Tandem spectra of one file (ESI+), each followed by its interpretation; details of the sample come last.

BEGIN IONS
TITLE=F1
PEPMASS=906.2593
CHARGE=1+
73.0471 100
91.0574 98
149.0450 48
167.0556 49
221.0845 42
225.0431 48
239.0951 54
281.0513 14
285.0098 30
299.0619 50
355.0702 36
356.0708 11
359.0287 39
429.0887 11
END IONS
Not annotated. Retention 467 s.

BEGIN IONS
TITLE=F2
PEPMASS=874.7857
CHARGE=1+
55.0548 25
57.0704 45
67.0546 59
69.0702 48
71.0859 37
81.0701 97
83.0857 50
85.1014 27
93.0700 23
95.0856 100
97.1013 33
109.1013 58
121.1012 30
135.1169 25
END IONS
Lipid: TG 52:3 (C55H100O6, [M+NH4]+). Retention 459 s.
Annotated peaks: 55.0548 = C4H7+; 57.0704 = C4H9+; 67.0546 = C5H7+; 69.0702 = C5H9+; 71.0859 = C5H11+; 81.0701 = C6H9+; 83.0857 = C6H11+; 85.1014 = C6H13+; 93.0700 = C7H9+; 95.0856 = C7H11+; 97.1013 = C7H13+; 109.1013 = C8H13+; 121.1012 = C9H13+; 135.1169 = C10H15+

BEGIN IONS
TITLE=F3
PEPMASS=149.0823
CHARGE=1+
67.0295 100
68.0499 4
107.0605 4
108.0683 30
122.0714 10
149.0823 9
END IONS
Composition C7H9N4+; not identified further. Confidence 1.00. Retention 463 s.
Annotated peaks: 67.0295 = C3H3N2+; 68.0499 = C4H6N+; 107.0605 = C6H7N2+; 108.0683 = C6H8N2+•; 122.0714 = C6H8N3+; 149.0823 = C7H9N4+ (precursor)

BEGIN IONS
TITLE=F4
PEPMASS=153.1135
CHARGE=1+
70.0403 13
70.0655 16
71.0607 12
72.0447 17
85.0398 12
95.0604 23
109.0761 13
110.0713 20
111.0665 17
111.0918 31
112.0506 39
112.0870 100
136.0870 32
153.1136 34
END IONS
Composition C7H13N4+; not identified further. Confidence 0.99. Retention 456 s.
Annotated peaks: 70.0655 = C4H8N+; 71.0607 = C3H7N2+; 95.0604 = C5H7N2+; 109.0761 = C6H9N2+; 110.0713 = C5H8N3+; 111.0665 = C4H7N4+; 111.0918 = C6H11N2+; 112.0870 = C5H10N3+; 136.0870 = C7H10N3+; 153.1136 = C7H13N4+ (precursor)

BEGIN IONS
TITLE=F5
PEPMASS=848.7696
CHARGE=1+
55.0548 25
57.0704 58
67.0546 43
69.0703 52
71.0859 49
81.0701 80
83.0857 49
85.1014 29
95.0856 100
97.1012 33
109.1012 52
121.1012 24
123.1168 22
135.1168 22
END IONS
Tentative composition C53H102NO6+. Retention 456 s.
Annotated peaks: 55.0548 = C4H7+; 57.0704 = C4H9+; 67.0546 = C5H7+; 69.0703 = C5H9+; 71.0859 = C5H11+; 81.0701 = C6H9+; 83.0857 = C6H11+; 85.1014 = C6H13+; 95.0856 = C7H11+; 97.1012 = C7H13+; 109.1012 = C8H13+; 121.1012 = C9H13+; 123.1168 = C9H15+; 135.1168 = C10H15+

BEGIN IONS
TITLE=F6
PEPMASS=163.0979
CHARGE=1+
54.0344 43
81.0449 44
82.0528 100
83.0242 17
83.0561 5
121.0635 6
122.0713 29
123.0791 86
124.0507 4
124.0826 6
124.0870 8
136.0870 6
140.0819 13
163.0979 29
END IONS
Composition C8H11N4+; not identified further. Confidence 1.00. Retention 461 s.
Annotated peaks: 54.0344 = C3H4N+; 81.0449 = C4H5N2+; 122.0713 = C6H8N3+; 123.0791 = C6H9N3+•; 124.0870 = C6H10N3+; 136.0870 = C7H10N3+; 163.0979 = C8H11N4+ (precursor)

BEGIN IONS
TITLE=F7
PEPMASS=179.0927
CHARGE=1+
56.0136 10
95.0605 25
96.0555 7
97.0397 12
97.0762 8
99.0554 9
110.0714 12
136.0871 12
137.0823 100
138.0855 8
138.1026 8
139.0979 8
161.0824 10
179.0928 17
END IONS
Composition C8H11N4O+; not identified further. Confidence 0.96. Retention 451 s.
Annotated peaks: 56.0136 = C2H2NO+; 95.0605 = C5H7N2+; 96.0555 = C4H6N3+; 97.0397 = C4H5N2O+; 97.0762 = C5H9N2+; 99.0554 = C4H7N2O+; 110.0714 = C5H8N3+; 136.0871 = C7H10N3+; 137.0823 = C6H9N4+; 161.0824 = C8H9N4+; 179.0928 = C8H11N4O+ (precursor)

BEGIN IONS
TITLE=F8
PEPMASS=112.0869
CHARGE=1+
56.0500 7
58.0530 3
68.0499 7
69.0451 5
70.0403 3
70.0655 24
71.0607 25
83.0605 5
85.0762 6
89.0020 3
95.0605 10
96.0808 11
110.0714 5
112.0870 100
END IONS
Composition C5H10N3+; not identified further. Confidence 1.00. Retention 451 s.
Annotated peaks: 56.0500 = C3H6N+; 68.0499 = C4H6N+; 69.0451 = C3H5N2+; 70.0655 = C4H8N+; 71.0607 = C3H7N2+; 83.0605 = C4H7N2+; 85.0762 = C4H9N2+; 95.0605 = C5H7N2+; 112.0870 = C5H10N3+ (precursor)

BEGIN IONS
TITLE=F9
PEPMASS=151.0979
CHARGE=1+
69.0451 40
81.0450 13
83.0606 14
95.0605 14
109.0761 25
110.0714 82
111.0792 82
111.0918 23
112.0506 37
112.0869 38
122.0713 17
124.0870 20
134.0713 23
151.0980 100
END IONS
Composition C7H11N4+; not identified further. Confidence 0.99. Retention 462 s.
Annotated peaks: 69.0451 = C3H5N2+; 81.0450 = C4H5N2+; 83.0606 = C4H7N2+; 95.0605 = C5H7N2+; 109.0761 = C6H9N2+; 110.0714 = C5H8N3+; 111.0918 = C6H11N2+; 112.0869 = C5H10N3+; 122.0713 = C6H8N3+; 124.0870 = C6H10N3+; 134.0713 = C7H8N3+; 151.0980 = C7H11N4+ (precursor)

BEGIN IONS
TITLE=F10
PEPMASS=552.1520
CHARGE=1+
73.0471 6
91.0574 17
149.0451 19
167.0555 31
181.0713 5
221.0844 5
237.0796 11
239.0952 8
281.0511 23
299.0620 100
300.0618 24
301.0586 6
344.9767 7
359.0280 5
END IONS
Unassigned. Retention 468 s.

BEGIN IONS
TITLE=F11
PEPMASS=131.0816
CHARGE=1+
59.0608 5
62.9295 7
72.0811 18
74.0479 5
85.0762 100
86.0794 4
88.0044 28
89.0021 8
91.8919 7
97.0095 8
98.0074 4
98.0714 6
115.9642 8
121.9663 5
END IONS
Ion C5H11N2O2+, likely [M+H]+ of C5H10N2O2; structure open. Class: Carboxylic acids and derivatives. Confidence 0.92. Retention 465 s.
Annotated peaks: 59.0608 = C2H7N2+; 72.0811 = C4H10N+; 85.0762 = C4H9N2+
Possible structures for C5H10N2O2 [M+H]+ (probability): O=C(O)C1CCCNN1: 14%; 5-methylpyrazolidine-3-carboxylic acid, CC1CC(C(=O)O)NN1: 13%; piperazine-2-carboxylic acid, O=C(O)C1CNCCN1: 8%; 1-amino-l-proline, NN1CCCC1C(=O)O: 5%; not listed: 60%

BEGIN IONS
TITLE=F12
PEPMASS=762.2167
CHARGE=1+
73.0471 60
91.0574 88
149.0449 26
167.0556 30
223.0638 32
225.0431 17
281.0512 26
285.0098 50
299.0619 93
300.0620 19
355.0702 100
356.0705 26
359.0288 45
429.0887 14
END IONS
No confident match or formula. Retention 458 s.

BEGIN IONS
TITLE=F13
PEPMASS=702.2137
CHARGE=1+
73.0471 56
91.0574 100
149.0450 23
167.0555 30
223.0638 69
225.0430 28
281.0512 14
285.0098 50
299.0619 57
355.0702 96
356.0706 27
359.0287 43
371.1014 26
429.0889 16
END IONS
Not annotated. Retention 446 s.

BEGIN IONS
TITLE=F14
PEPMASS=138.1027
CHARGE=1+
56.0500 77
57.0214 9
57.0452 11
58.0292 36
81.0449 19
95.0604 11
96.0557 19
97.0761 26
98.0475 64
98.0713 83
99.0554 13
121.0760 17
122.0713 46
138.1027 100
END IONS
Composition C7H12N3+; not identified further. Confidence 0.98. Retention 466 s.
Annotated peaks: 56.0500 = C3H6N+; 57.0452 = C2H5N2+; 81.0449 = C4H5N2+; 95.0604 = C5H7N2+; 96.0557 = C4H6N3+; 97.0761 = C5H9N2+; 98.0713 = C4H8N3+; 121.0760 = C7H9N2+; 122.0713 = C6H8N3+; 138.1027 = C7H12N3+ (precursor)

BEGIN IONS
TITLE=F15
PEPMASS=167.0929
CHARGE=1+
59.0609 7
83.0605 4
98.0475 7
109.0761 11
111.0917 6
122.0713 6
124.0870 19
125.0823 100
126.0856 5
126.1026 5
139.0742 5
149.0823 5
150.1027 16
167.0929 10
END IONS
Composition C7H11N4O+; not identified further. Class: Organonitrogen compounds. Confidence 0.98. Retention 465 s.
Annotated peaks: 59.0609 = C2H7N2+; 83.0605 = C4H7N2+; 109.0761 = C6H9N2+; 111.0917 = C6H11N2+; 122.0713 = C6H8N3+; 124.0870 = C6H10N3+; 125.0823 = C5H9N4+; 149.0823 = C7H9N4+; 167.0929 = C7H11N4O+ (precursor)

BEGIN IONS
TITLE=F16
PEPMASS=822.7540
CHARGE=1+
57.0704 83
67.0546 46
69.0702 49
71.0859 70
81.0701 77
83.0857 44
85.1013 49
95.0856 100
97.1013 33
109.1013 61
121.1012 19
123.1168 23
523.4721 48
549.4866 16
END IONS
[M+NH4]+ of TG 48:1, C51H96O6 (rule-based lipid annotation). Retention 457 s.
Annotated peaks: 57.0704 = C4H9+; 67.0546 = C5H7+; 69.0702 = C5H9+; 71.0859 = C5H11+; 81.0701 = C6H9+; 83.0857 = C6H11+; 85.1013 = C6H13+; 95.0856 = C7H11+; 97.1013 = C7H13+; 109.1013 = C8H13+; 121.1012 = C9H13+; 123.1168 = C9H15+; 523.4721 = C33H63O4+; 549.4866 = C35H65O4+

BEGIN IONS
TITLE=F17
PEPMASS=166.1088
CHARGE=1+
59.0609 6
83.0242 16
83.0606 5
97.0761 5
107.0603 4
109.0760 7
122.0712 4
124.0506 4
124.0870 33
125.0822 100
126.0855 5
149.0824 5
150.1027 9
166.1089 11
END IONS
Composition C7H12N5+; not identified further. Confidence 1.00. Retention 453 s.
Annotated peaks: 59.0609 = C2H7N2+; 83.0606 = C4H7N2+; 97.0761 = C5H9N2+; 107.0603 = C6H7N2+; 109.0760 = C6H9N2+; 122.0712 = C6H8N3+; 124.0870 = C6H10N3+; 125.0822 = C5H9N4+; 149.0824 = C7H9N4+; 166.1089 = C7H12N5+ (precursor)

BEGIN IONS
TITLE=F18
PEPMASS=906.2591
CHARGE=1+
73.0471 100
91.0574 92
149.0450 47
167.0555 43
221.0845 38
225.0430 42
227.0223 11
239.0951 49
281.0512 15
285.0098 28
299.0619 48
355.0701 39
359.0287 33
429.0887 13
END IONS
No confident match or formula. Retention 456 s.

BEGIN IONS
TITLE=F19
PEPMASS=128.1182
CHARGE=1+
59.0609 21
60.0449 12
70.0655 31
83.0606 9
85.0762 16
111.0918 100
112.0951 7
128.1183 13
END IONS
Composition C6H14N3+; not identified further. Confidence 1.00. Retention 453 s.
Annotated peaks: 59.0609 = C2H7N2+; 70.0655 = C4H8N+; 83.0606 = C4H7N2+; 85.0762 = C4H9N2+; 111.0918 = C6H11N2+; 128.1183 = C6H14N3+ (precursor)
Possible structures for C6H13N3 [M+H]+ (probability): 2-(2-methyl-4,5-dihydroimidazol-1-yl)ethanamine, CC1=NCCN1CCN: 10%; not listed: 90%

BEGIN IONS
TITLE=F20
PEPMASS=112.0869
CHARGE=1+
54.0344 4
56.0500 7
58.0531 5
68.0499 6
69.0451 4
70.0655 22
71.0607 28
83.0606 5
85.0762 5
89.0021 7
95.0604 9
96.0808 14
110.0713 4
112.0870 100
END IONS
Composition C5H10N3+; not identified further. Confidence 1.00. Retention 462 s.
Annotated peaks: 54.0344 = C3H4N+; 56.0500 = C3H6N+; 68.0499 = C4H6N+; 69.0451 = C3H5N2+; 70.0655 = C4H8N+; 71.0607 = C3H7N2+; 83.0606 = C4H7N2+; 85.0762 = C4H9N2+; 95.0604 = C5H7N2+; 112.0870 = C5H10N3+ (precursor)

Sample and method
Instrument: Q Exactive
Study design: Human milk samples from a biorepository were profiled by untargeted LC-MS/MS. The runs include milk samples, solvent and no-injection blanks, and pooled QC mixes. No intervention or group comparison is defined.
Run type: blank
Method: solvent blank
